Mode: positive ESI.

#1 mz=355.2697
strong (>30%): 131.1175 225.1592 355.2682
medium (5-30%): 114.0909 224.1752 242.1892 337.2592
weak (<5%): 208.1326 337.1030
Ion C18H35N4O3+, likely [M+H]+ of C18H34N4O3; structure open. (p = 0.88). Observed at 104 s.
Annotated peaks: 355.2682 C18H35N4O3+ precursor; 337.2592 C18H33N4O2+ (H2O lost); 242.1892 C17H24N+; 225.1592 C12H21N2O2+; 224.1752 C12H22N3O+; 208.1326 C12H18NO2+; 131.1175 C6H15N2O+; 114.0909 C6H12NO+

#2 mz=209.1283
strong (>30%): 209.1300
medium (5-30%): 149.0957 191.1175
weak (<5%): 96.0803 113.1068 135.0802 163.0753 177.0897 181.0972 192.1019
Not annotated. Observed at 106 s.

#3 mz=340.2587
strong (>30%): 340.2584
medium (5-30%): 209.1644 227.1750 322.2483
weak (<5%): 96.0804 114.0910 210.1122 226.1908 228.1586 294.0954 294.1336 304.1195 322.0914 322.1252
Composition C18H34N3O3+; not identified further. (p = 1.00). Observed at 108 s.
Annotated peaks: 340.2584 C18H34N3O3+ precursor; 322.2483 C18H32N3O2+ (H2O lost); 228.1586 C12H22NO3+; 227.1750 C12H23N2O2+; 226.1908 C12H24N3O+; 210.1122 C11H16NO3+; 209.1644 C12H21N2O+; 114.0910 C6H12NO+; 96.0804 C6H10N+

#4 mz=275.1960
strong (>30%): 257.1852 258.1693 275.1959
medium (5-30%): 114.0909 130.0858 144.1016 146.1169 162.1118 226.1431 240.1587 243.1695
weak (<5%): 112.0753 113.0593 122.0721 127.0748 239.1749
Ion C13H27N2O4+, likely [M+H]+ of C13H26N2O4; structure open. (p = 0.87). Observed at 116 s.
Annotated peaks: 275.1959 C13H27N2O4+ precursor; 258.1693 C13H24NO4+ (NH3 lost); 257.1852 C13H25N2O3+ (H2O lost); 243.1695 C12H23N2O3+ (CH4O lost); 240.1587 C13H22NO3+ (H2O + NH3 lost); 239.1749 C13H23N2O2+ (2 H2O lost); 226.1431 C12H20NO3+ (CH7NO lost); 162.1118 C7H16NO3+; 146.1169 C7H16NO2+; 144.1016 C7H14NO2+; 130.0858 C6H12NO2+; 127.0748 C7H11O2+; 114.0909 C6H12NO+; 113.0593 C6H9O2+; 112.0753 C6H10NO+

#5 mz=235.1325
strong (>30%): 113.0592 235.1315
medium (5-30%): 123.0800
Composition C14H19O3+; not identified further. (p = 1.00). Observed at 116 s.
Annotated peaks: 235.1315 C14H19O3+ precursor; 123.0800 C8H11O+; 113.0592 C6H9O2+

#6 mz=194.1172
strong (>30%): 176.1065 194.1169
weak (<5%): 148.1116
Ion C11H16NO2+, likely [M+H]+ of C11H15NO2; structure open. (p = 0.92). Observed at 116 s.
Annotated peaks: 194.1169 C11H16NO2+ precursor; 176.1065 C11H14NO+ (H2O lost); 148.1116 C10H14N+ (CH2O2 lost)

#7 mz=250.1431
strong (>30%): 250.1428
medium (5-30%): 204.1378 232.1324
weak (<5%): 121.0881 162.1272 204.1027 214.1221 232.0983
Composition C14H20NO3+; not identified further. (p = 1.00). Observed at 117 s.
Annotated peaks: 250.1428 C14H20NO3+ precursor; 232.1324 C14H18NO2+ (H2O lost); 214.1221 C14H16NO+ (2 H2O lost); 204.1378 C13H18NO+ (CH2O2 lost); 162.1272 C11H16N+ (C3H4O3 lost)

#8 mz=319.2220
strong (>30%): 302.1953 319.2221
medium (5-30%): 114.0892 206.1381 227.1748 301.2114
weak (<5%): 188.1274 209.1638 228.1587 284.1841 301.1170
Ion C15H31N2O5+, likely [M+H]+ of C15H30N2O5; structure open. (p = 1.00). Observed at 123 s.
Structure candidates for C15H30N2O5 [M+H]+, most likely first: NCCCCCC(=O)NCCCCCC(=O)OCC(O)CO (in silico) (0.21); something else (0.79)
Annotated peaks: 319.2221 C15H31N2O5+ precursor; 302.1953 C15H28NO5+ (NH3 lost); 301.2114 C15H29N2O4+ (H2O lost); 284.1841 C15H26NO4+ (H2O + NH3 lost); 228.1587 C12H22NO3+ (C3H9NO2 lost); 227.1748 C12H23N2O2+ (C3H8O3 lost); 209.1638 C12H21N2O+; 206.1381 C9H20NO4+; 188.1274 C9H18NO3+

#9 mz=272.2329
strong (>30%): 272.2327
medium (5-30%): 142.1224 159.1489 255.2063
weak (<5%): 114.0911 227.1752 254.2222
Ion C14H30N3O2+, likely [M+H]+ of C14H29N3O2; structure open. (p = 0.93). Observed at 131 s.
Structure candidates for C14H29N3O2 [M+H]+, most likely first: CN(C)C(=O)CCCCCNC(=O)CCCCCN (in silico) (0.10); 6-amino-N-[6-(ethylamino)-6-oxohexyl]hexanamide, CCNC(=O)CCCCCNC(=O)CCCCCN (0.09); something else (0.81)
Annotated peaks: 272.2327 C14H30N3O2+ precursor; 255.2063 C14H27N2O2+ (NH3 lost); 254.2222 C14H28N3O+ (H2O lost); 227.1752 C12H23N2O2+ (C2H7N lost); 159.1489 C8H19N2O+; 142.1224 C8H16NO+; 114.0911 C6H12NO+

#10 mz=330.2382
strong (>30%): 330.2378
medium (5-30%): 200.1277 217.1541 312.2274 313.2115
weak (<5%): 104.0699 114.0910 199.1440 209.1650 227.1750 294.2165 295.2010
Ion C16H32N3O4+, likely [M+H]+ of C16H31N3O4; structure open. (p = 0.96). Observed at 132 s.
Structure candidates for C16H31N3O4 [M+H]+, most likely first: NCCCCCC(=O)NCCCCCC(=O)NCCCC(=O)O (in silico) (0.21); something else (0.79)
Annotated peaks: 330.2378 C16H32N3O4+ precursor; 313.2115 C16H29N2O4+ (NH3 lost); 312.2274 C16H30N3O3+ (H2O lost); 295.2010 C16H27N2O3+ (H2O + NH3 lost); 294.2165 C16H28N3O2+ (2 H2O lost); 227.1750 C12H23N2O2+; 217.1541 C10H21N2O3+; 200.1277 C10H18NO3+; 199.1440 C10H19N2O2+; 114.0910 C6H12NO+; 104.0699 C4H10NO2+

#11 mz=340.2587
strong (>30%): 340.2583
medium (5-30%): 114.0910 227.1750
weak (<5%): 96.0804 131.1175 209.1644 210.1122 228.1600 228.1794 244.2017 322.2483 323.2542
Composition C18H34N3O3+; not identified further. (p = 0.99). Observed at 143 s.
Annotated peaks: 340.2583 C18H34N3O3+ precursor; 322.2483 C18H32N3O2+ (H2O lost); 244.2017 C12H26N3O2+ (C6H8O lost); 227.1750 C12H23N2O2+; 210.1122 C11H16NO3+; 209.1644 C12H21N2O+; 131.1175 C6H15N2O+; 114.0910 C6H12NO+; 96.0804 C6H10N+

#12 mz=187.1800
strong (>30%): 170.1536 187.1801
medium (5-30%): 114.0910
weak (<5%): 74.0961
Ion C10H23N2O+, likely [M+H]+ of C10H22N2O; structure open. (p = 0.93). Observed at 144 s.
Annotated peaks: 187.1801 C10H23N2O+ precursor; 170.1536 C10H20NO+ (NH3 lost); 114.0910 C6H12NO+ (C4H11N lost); 74.0961 C4H12N+

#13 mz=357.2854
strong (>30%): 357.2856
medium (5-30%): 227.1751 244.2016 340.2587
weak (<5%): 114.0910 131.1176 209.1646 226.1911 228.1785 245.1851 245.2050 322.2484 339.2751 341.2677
Ion C18H37N4O3+, likely [M+H]+ of C18H36N4O3; structure open. (p = 0.97). Observed at 146 s.
Structure candidates for C18H36N4O3 [M+H]+, most likely first: NCCCCCC(=O)NCCCCCC(=O)NCCCCCC(N)=O (in silico) (0.21); something else (0.79)
Annotated peaks: 357.2856 C18H37N4O3+ precursor; 340.2587 C18H34N3O3+ (NH3 lost); 339.2751 C18H35N4O2+ (H2O lost); 322.2484 C18H32N3O2+ (H2O + NH3 lost); 245.1851 C12H25N2O3+; 244.2016 C12H26N3O2+; 227.1751 C12H23N2O2+; 226.1911 C12H24N3O+; 209.1646 C12H21N2O+; 131.1176 C6H15N2O+; 114.0910 C6H12NO+

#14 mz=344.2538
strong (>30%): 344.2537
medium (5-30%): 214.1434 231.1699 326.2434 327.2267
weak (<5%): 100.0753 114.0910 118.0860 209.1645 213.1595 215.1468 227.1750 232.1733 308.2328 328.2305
Ion C17H34N3O4+, likely [M+H]+ of C17H33N3O4; structure open. (p = 1.00). Observed at 153 s.
Structure candidates for C17H33N3O4 [M+H]+, most likely first: NCCCCCC(=O)NCCCCCC(=O)NCCCCC(=O)O (in silico) (0.15); something else (0.85)
Annotated peaks: 344.2537 C17H34N3O4+ precursor; 327.2267 C17H31N2O4+ (NH3 lost); 326.2434 C17H32N3O3+ (H2O lost); 308.2328 C17H30N3O2+ (2 H2O lost); 231.1699 C11H23N2O3+; 227.1750 C12H23N2O2+; 214.1434 C11H20NO3+; 213.1595 C11H21N2O2+; 209.1645 C12H21N2O+; 118.0860 C5H12NO2+; 114.0910 C6H12NO+; 100.0753 C5H10NO+

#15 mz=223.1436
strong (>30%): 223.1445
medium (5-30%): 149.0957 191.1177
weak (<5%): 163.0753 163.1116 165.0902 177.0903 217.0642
Composition C12H19N2O2+; not identified further. (p = 0.94). Observed at 162 s.
Annotated peaks: 223.1445 C12H19N2O2+ precursor; 191.1177 C11H15N2O+ (CH4O lost); 177.0903 C11H13O2+ (CH6N2 lost); 165.0902 C10H13O2+ (C2H6N2 lost); 163.1116 C11H15O+ (CH4N2O lost); 163.0753 C10H11O2+ (C2H8N2 lost); 149.0957 C10H13O+ (C2H6N2O lost)

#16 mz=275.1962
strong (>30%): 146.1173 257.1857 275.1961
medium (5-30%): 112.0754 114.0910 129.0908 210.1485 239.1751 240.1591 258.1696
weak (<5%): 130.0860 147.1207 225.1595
Composition C13H27N2O4+; not identified further. (p = 1.00). Observed at 166 s.
Annotated peaks: 275.1961 C13H27N2O4+ precursor; 258.1696 C13H24NO4+ (NH3 lost); 257.1857 C13H25N2O3+ (H2O lost); 240.1591 C13H22NO3+ (H2O + NH3 lost); 239.1751 C13H23N2O2+ (2 H2O lost); 225.1595 C12H21N2O2+ (CH6O2 lost); 210.1485 C12H20NO2+ (CH7NO2 lost); 146.1173 C7H16NO2+; 130.0860 C6H12NO2+; 129.0908 C7H13O2+; 114.0910 C6H12NO+; 112.0754 C6H10NO+

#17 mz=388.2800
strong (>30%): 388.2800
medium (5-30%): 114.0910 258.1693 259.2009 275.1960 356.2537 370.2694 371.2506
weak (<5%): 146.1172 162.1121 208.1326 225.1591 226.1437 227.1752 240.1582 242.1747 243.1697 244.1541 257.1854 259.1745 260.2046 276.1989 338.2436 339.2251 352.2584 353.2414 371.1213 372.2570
Ion C19H38N3O5+, likely [M+H]+ of C19H37N3O5; structure open. (p = 0.97). Observed at 168 s.
Annotated peaks: 388.2800 C19H38N3O5+ precursor; 370.2694 C19H36N3O4+ (H2O lost); 356.2537 C18H34N3O4+ (CH4O lost); 353.2414 C19H33N2O4+ (H2O + NH3 lost); 352.2584 C19H34N3O3+ (2 H2O lost); 339.2251 C18H31N2O4+ (CH7NO lost); 338.2436 C18H32N3O3+ (CH6O2 lost); 275.1960 C13H27N2O4+; 259.2009 C13H27N2O3+; 258.1693 C13H24NO4+; 257.1854 C13H25N2O3+; 244.1541 C12H22NO4+; 243.1697 C12H23N2O3+; 242.1747 C13H24NO3+; 240.1582 C13H22NO3+; 227.1752 C12H23N2O2+; 226.1437 C12H20NO3+; 225.1591 C12H21N2O2+; 208.1326 C12H18NO2+; 162.1121 C7H16NO3+; 146.1172 C7H16NO2+; 114.0910 C6H12NO+

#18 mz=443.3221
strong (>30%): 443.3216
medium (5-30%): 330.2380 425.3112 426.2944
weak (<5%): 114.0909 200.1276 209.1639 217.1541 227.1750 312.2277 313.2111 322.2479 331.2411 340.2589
Ion C22H43N4O5+, likely [M+H]+ of C22H42N4O5; structure open. Class: Carboxylic acids and derivatives. (p = 0.98). Observed at 174 s.
Structure candidates for C22H42N4O5 [M+H]+, most likely first: NCCCCCC(=O)NCCCCCC(=O)NCCCCCC(=O)NCCCC(=O)O (in silico) (0.24); something else (0.76)
Annotated peaks: 443.3216 C22H43N4O5+ precursor; 426.2944 C22H40N3O5+ (NH3 lost); 425.3112 C22H41N4O4+ (H2O lost); 340.2589 C18H34N3O3+; 330.2380 C16H32N3O4+; 322.2479 C18H32N3O2+; 313.2111 C16H29N2O4+; 312.2277 C16H30N3O3+; 227.1750 C12H23N2O2+; 217.1541 C10H21N2O3+; 209.1639 C12H21N2O+; 200.1276 C10H18NO3+; 114.0909 C6H12NO+

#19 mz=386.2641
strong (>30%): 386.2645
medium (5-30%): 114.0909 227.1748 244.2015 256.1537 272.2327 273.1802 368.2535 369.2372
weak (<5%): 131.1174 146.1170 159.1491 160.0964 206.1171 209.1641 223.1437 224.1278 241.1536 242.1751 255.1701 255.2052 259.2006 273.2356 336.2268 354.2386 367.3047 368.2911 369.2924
Ion C19H36N3O5+, likely [M+H]+ of C19H35N3O5; structure open. Class: Carboxylic acids and derivatives. (p = 0.96). Observed at 179 s.
Annotated peaks: 386.2645 C19H36N3O5+ precursor; 369.2372 C19H33N2O5+ (NH3 lost); 368.2535 C19H34N3O4+ (H2O lost); 354.2386 C18H32N3O4+ (CH4O lost); 336.2268 C18H30N3O3+ (CH6O2 lost); 273.1802 C13H25N2O4+; 272.2327 C14H30N3O2+; 259.2006 C13H27N2O3+; 256.1537 C13H22NO4+; 255.2052 C14H27N2O2+; 255.1701 C13H23N2O3+; 244.2015 C12H26N3O2+; 242.1751 C13H24NO3+; 241.1536 C12H21N2O3+; 227.1748 C12H23N2O2+; 224.1278 C12H18NO3+; 223.1437 C12H19N2O2+; 209.1641 C12H21N2O+; 206.1171 C12H16NO2+; 160.0964 C7H14NO3+; 159.1491 C8H19N2O+; 146.1170 C7H16NO2+; 131.1174 C6H15N2O+; 114.0909 C6H12NO+

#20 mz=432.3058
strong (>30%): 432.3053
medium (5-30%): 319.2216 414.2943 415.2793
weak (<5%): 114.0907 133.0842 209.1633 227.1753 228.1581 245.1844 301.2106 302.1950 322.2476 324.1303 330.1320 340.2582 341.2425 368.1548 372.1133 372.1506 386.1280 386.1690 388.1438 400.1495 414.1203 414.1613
Ion formula probably C21H42N3O6+. (p = 0.80). Observed at 179 s.
Annotated peaks: 432.3053 C21H42N3O6+ precursor; 415.2793 C21H39N2O6+ (NH3 lost); 414.2943 C21H40N3O5+ (H2O lost); 341.2425 C18H33N2O4+ (C3H9NO2 lost); 340.2582 C18H34N3O3+ (C3H8O3 lost); 322.2476 C18H32N3O2+; 319.2216 C15H31N2O5+; 302.1950 C15H28NO5+; 301.2106 C15H29N2O4+; 245.1844 C12H25N2O3+; 228.1581 C12H22NO3+; 227.1753 C12H23N2O2+; 209.1633 C12H21N2O+; 114.0907 C6H12NO+

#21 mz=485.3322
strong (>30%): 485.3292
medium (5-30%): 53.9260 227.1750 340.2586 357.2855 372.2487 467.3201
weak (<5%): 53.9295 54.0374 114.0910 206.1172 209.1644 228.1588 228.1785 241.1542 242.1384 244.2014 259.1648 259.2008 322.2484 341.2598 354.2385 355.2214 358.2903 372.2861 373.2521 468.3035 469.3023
Level 4: C24H45N4O6+. Observed at 180 s.
Annotated peaks: 485.3292 C24H45N4O6+ precursor; 468.3035 C24H42N3O6+ (NH3 lost); 467.3201 C24H43N4O5+ (H2O lost); 372.2487 C18H34N3O5+; 357.2855 C18H37N4O3+; 355.2214 C18H31N2O5+; 340.2586 C18H34N3O3+; 322.2484 C18H32N3O2+; 259.2008 C13H27N2O3+; 259.1648 C12H23N2O4+; 244.2014 C12H26N3O2+; 242.1384 C12H20NO4+; 241.1542 C12H21N2O3+; 228.1588 C12H22NO3+; 227.1750 C12H23N2O2+; 209.1644 C12H21N2O+; 206.1172 C12H16NO2+; 114.0910 C6H12NO+

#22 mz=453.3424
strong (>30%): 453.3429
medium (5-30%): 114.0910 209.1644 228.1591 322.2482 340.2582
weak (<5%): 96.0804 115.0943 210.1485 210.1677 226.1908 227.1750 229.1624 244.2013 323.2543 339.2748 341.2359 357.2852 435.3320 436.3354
Composition C24H45N4O4+; not identified further. Class: Lactams. (p = 0.99). Observed at 181 s.
Annotated peaks: 453.3429 C24H45N4O4+ precursor; 435.3320 C24H43N4O3+ (H2O lost); 357.2852 C18H37N4O3+ (C6H8O lost); 340.2582 C18H34N3O3+; 339.2748 C18H35N4O2+; 322.2482 C18H32N3O2+; 244.2013 C12H26N3O2+; 228.1591 C12H22NO3+; 227.1750 C12H23N2O2+; 226.1908 C12H24N3O+; 210.1485 C12H20NO2+; 209.1644 C12H21N2O+; 114.0910 C6H12NO+; 96.0804 C6H10N+

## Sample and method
Source given for the study: environmental samples
Mass spectrometer: Q Exactive
Study design: Deep (>500 m) Pacific Ocean seawater samples from several sites were analysed for refractory dissolved organic matter by untargeted mass spectrometry. The design is descriptive across sampling sites, with blanks and standards as controls.
Setting: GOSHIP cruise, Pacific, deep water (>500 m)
Material: deep seawater dissolved organic matter
Study: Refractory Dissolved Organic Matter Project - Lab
Keywords: dissolved organic matter
